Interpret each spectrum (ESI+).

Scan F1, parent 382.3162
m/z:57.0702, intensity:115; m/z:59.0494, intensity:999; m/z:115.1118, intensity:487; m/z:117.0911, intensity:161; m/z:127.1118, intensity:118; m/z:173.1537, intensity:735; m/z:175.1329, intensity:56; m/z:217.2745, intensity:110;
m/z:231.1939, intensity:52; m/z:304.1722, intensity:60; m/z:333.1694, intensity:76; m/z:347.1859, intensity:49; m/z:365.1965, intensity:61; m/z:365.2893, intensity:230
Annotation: Likely formula C19H40O6 ([M+NH4]+, ion C19H44NO6+). Class: Organooxygen compounds. Retention time: 19.3 min.
Fragment ions: 365.2893 C19H41O6+ | 175.1329 C9H19O3+ | 173.1537 C10H21O2+ | 127.1118 C8H15O+ | 117.0911 C6H13O2+ | 115.1118 C7H15O+ | 59.0494 C3H7O+ | 57.0702 C4H9+
Candidates for C19H40O6 [M+NH4]+, with the chance of each: 5,8,11,14-tetramethyl-4,7,10,13,16-pentaoxaicosan-2-ol, CCCCOCC(C)OCC(C)OCC(C)OCC(C)OCC(C)O (0.21) | CCCCOC(C)COC(C)COC(C)COC(C)COC(C)CO (0.10) | CC(C)COC(C)COC(C)COC(C)COC(C)COC(C)CO (0.06) | other (0.63)

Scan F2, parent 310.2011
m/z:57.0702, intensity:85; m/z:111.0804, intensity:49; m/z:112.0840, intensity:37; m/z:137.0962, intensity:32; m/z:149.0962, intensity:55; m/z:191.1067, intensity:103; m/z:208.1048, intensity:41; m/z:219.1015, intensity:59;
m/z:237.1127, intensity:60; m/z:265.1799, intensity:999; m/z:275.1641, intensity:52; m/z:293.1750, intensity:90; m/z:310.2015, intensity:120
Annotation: The ion is C17H28NO4+. Retention time: 19.3 min.
Fragment ions: 310.2015 C17H28NO4+ (precursor) | 293.1750 C17H25O4+ | 275.1641 C17H23O3+ | 265.1799 C16H25O3+ | 237.1127 C13H17O4+ | 191.1067 C12H15O2+ | 149.0962 C10H13O+ | 111.0804 C7H11O+ | 57.0702 C4H9+

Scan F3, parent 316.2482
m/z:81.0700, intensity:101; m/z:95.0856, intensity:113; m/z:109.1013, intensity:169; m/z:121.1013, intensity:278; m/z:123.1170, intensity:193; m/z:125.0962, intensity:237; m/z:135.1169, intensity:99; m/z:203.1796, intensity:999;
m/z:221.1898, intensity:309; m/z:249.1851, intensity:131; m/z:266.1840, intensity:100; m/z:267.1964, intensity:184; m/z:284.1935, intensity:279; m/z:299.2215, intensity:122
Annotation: The ion is C17H34NO4+. Retention time: 19.4 min.
Fragment ions: 299.2215 C17H31O4+ | 267.1964 C16H27O3+ | 249.1851 C16H25O2+ | 221.1898 C15H25O+ | 203.1796 C15H23+ | 135.1169 C10H15+ | 125.0962 C8H13O+ | 123.1170 C9H15+ | 121.1013 C9H13+ | 109.1013 C8H13+ | 95.0856 C7H11+ | 81.0700 C6H9+

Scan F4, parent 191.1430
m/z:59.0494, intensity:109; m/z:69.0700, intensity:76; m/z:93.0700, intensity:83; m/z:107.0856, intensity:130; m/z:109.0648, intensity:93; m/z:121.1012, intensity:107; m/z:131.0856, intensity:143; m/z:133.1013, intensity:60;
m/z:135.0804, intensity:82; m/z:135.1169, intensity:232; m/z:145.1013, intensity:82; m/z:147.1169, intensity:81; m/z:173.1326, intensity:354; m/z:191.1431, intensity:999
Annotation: The ion is C13H19O+. Retention time: 19.4 min.
Fragment ions: 191.1431 C13H19O+ (precursor) | 173.1326 C13H17+ | 147.1169 C11H15+ | 145.1013 C11H13+ | 135.1169 C10H15+ | 135.0804 C9H11O+ | 133.1013 C10H13+ | 131.0856 C10H11+ | 121.1012 C9H13+ | 109.0648 C7H9O+ | 107.0856 C8H11+ | 93.0700 C7H9+ | 69.0700 C5H9+ | 59.0494 C3H7O+

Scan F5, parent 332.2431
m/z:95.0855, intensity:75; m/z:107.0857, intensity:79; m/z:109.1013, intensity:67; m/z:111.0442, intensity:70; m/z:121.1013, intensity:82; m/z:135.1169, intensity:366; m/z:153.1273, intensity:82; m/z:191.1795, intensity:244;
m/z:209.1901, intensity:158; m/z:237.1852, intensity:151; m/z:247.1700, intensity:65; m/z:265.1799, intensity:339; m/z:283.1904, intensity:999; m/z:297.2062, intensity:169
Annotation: Likely formula C17H30O5 ([M+NH4]+, ion C17H34NO5+). Retention time: 19.4 min.
Fragment ions: 297.2062 C17H29O4+ | 283.1904 C16H27O4+ | 265.1799 C16H25O3+ | 247.1700 C16H23O2+ | 237.1852 C15H25O2+ | 209.1901 C14H25O+ | 191.1795 C14H23+ | 153.1273 C10H17O+ | 135.1169 C10H15+ | 121.1013 C9H13+ | 111.0442 C6H7O2+ | 109.1013 C8H13+ | 107.0857 C8H11+ | 95.0855 C7H11+

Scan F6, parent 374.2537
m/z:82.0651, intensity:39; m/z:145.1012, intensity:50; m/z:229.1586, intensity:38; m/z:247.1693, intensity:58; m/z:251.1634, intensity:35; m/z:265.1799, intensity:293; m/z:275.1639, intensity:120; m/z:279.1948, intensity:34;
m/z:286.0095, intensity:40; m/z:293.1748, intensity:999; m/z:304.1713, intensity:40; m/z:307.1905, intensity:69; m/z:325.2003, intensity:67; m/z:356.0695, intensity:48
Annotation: Likely formula C19H32O6 ([M+NH4]+, ion C19H36NO6+). Retention time: 19.4 min.
Fragment ions: 325.2003 C18H29O5+ | 307.1905 C18H27O4+ | 293.1748 C17H25O4+ | 275.1639 C17H23O3+ | 265.1799 C16H25O3+ | 247.1693 C16H23O2+ | 145.1012 C11H13+

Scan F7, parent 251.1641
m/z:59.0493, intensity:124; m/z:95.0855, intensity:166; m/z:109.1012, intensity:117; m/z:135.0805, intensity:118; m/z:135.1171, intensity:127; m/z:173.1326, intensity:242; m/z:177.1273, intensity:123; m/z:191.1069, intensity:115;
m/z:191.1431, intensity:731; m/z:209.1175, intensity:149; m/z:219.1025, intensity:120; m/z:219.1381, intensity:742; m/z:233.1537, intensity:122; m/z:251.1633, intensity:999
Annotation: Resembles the [M+H]+ spectrum of Methyl jasmonate (CCC=CCC1C(=O)CCC1CC(=O)OC, m/z 225.1485); the precursor differs by +C2H2. Likely C15H22O3, observed as [M+H]+. The formula is firmer than the structure. Retention time: 19.4 min.
Fragment ions: 251.1633 C15H23O3+ (precursor) | 233.1537 C15H21O2+ | 219.1381 C14H19O2+ | 191.1431 C13H19O+ | 191.1069 C12H15O2+ | 177.1273 C12H17O+ | 173.1326 C13H17+ | 135.1171 C10H15+ | 135.0805 C9H11O+ | 109.1012 C8H13+ | 95.0855 C7H11+

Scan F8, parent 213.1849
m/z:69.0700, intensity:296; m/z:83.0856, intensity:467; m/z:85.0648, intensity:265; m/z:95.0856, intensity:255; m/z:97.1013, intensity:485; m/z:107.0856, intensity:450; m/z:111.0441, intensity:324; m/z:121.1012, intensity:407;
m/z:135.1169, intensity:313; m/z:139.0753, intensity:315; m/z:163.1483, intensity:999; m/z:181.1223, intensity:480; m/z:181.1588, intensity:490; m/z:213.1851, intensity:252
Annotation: The ion is C13H25O2+. Retention time: 19.5 min.
Fragment ions: 213.1851 C13H25O2+ (precursor) | 181.1588 C12H21O+ | 163.1483 C12H19+ | 135.1169 C10H15+ | 107.0856 C8H11+ | 97.1013 C7H13+ | 95.0856 C7H11+ | 85.0648 C5H9O+ | 83.0856 C6H11+ | 69.0700 C5H9+
Candidates for C13H26O3 [M+H-H2O]+, with the chance of each: methyl 5-hydroxydodecanoate, CCCCCCCC(O)CCCC(=O)OC (0.07) | methyl 10-hydroxydodecanoate, CCC(O)CCCCCCCCC(=O)OC (0.05) | methyl 4-hydroxydodecanoate, CCCCCCCCC(O)CCC(=O)OC (0.03) | other (0.85)

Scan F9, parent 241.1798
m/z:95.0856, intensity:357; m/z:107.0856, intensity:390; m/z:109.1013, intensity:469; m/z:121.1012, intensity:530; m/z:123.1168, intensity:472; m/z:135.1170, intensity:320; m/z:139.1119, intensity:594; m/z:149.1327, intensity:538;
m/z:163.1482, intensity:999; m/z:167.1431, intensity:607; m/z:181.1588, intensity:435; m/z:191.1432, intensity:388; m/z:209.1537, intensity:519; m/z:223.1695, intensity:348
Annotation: Likely formula C14H24O3 ([M+H]+, ion C14H25O3+). Retention time: 19.5 min.
Fragment ions: 223.1695 C14H23O2+ | 209.1537 C13H21O2+ | 191.1432 C13H19O+ | 181.1588 C12H21O+ | 167.1431 C11H19O+ | 163.1482 C12H19+ | 149.1327 C11H17+ | 139.1119 C9H15O+ | 135.1170 C10H15+ | 123.1168 C9H15+ | 121.1012 C9H13+ | 109.1013 C8H13+ | 107.0856 C8H11+ | 95.0856 C7H11+

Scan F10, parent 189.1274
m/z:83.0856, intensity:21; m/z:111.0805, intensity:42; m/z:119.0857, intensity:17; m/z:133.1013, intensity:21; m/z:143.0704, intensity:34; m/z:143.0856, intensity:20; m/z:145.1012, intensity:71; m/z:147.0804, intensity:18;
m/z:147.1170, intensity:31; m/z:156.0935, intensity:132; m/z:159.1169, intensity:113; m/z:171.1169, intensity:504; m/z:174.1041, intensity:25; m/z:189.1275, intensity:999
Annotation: The ion is C13H17O+. Retention time: 19.5 min.
Fragment ions: 189.1275 C13H17O+ (precursor) | 171.1169 C13H15+ | 159.1169 C12H15+ | 156.0935 C12H12+• | 147.1170 C11H15+ | 145.1012 C11H13+ | 143.0856 C11H11+ | 133.1013 C10H13+ | 111.0805 C7H11O+ | 83.0856 C6H11+

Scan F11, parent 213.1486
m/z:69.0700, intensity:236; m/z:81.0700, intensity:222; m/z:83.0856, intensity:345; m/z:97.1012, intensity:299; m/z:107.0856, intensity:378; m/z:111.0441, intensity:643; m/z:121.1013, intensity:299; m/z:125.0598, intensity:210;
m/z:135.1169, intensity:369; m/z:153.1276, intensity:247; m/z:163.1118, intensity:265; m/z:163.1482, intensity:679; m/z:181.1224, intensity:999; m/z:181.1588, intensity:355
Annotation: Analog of 5-Dodecanolide (CCCCCCCC1CCCC(=O)O1); mass difference +13.9793, +O -H2. So [M+H]+ of C12H20O3. Treat the relationship as a lead only. Retention time: 19.5 min.
Fragment ions: 181.1224 C11H17O2+ | 163.1118 C11H15O+ | 153.1276 C10H17O+ | 135.1169 C10H15+ | 125.0598 C7H9O2+ | 121.1013 C9H13+ | 111.0441 C6H7O2+ | 107.0856 C8H11+ | 97.1012 C7H13+ | 83.0856 C6H11+ | 81.0700 C6H9+ | 69.0700 C5H9+

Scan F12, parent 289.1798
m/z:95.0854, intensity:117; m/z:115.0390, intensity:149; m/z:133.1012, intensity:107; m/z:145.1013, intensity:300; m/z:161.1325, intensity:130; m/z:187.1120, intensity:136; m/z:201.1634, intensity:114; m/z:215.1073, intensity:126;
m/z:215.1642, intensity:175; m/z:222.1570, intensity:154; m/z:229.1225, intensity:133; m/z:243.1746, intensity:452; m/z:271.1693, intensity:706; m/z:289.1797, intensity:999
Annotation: The ion is C18H25O3+. Retention time: 19.5 min.
Fragment ions: 289.1797 C18H25O3+ (precursor) | 271.1693 C18H23O2+ | 243.1746 C17H23O+ | 229.1225 C15H17O2+ | 215.1073 C14H15O2+ | 201.1634 C15H21+ | 187.1120 C13H15O+ | 161.1325 C12H17+ | 145.1013 C11H13+ | 133.1012 C10H13+ | 115.0390 C5H7O3+ | 95.0854 C7H11+

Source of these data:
Listed for the study as a whole: Synechococcus, environmental samples
Acquired on: Q Exactive HF
Study design: Interlaboratory comparison of LC-MS/MS analysis of marine dissolved organic matter (DOM) and an algae extract. Samples include an algae extract, a marine DOM sample, and mixtures of the two at different ratios, with QC mix and water blanks.
Preparation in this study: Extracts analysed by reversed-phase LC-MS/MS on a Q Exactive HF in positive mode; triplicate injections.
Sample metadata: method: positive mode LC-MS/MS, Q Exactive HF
Dataset: DOM Interlab-LCMS 2021 - Lab24
Keywords: InterLab Study, DOM
